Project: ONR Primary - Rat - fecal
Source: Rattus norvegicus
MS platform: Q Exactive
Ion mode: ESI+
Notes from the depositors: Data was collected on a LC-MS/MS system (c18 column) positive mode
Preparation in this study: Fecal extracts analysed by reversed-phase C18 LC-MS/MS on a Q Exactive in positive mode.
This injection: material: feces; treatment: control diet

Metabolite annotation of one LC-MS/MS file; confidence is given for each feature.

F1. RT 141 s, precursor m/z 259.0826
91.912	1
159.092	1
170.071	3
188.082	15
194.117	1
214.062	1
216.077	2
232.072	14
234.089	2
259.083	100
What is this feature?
Likely formula C12H10N4O3 ([M+H]+, ion C12H11N4O3+). Confidence 0.98.
Peaks:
  159.092 = C10H11N2+ (loss of C2N2O3)
  170.071 = C10H8N3+ (loss of C2H3NO3)
  188.082 = C10H10N3O+ (loss of C2HNO2)
  214.062 = C11H8N3O2+ (loss of CH3NO)
  216.077 = C11H10N3O2+ (loss of HNCO)
  232.072 = C11H10N3O3+ (loss of HCN)
  259.083 = C12H11N4O3+ precursor
Chance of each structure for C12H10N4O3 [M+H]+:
  8-methoxy-7-methyl-1H-benzo[g]pteridine-2,4-dione, COc1cc2nc3[nH]c(=O)[nH]c(=O)c3nc2cc1C 0.10
  11-hydroxylumichrome, Cc1cc2nc3[nH]c(=O)[nH]c(=O)c3nc2cc1CO 0.07
  none of these 0.83

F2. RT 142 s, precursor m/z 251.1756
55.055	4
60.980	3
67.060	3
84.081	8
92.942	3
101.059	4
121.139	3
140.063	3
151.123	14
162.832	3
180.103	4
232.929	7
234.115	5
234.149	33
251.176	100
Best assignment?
Composition C14H23N2O2+; not identified further. Confidence 0.99.
Peaks:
  55.055 = C4H7+
  84.081 = C5H10N+
  101.059 = C5H9O2+
  140.063 = C11H8+•
  151.123 = C9H15N2+
  180.103 = C10H14NO2+ (loss of C4H9N)
  234.149 = C14H20NO2+ (loss of NH3)
  251.176 = C14H23N2O2+ precursor

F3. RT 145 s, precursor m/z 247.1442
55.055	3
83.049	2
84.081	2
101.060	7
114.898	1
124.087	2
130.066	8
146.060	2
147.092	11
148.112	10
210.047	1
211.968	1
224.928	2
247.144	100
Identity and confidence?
Composition C14H19N2O2+; not identified further. Confidence 0.97.
Peaks:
  55.055 = C4H7+
  83.049 = C5H7O+
  84.081 = C5H10N+
  101.060 = C5H9O2+
  130.066 = C9H8N+
  146.060 = C9H8NO+
  147.092 = C9H11N2+
  148.112 = C10H14N+ (loss of C4H5NO2)
  247.144 = C14H19N2O2+ precursor
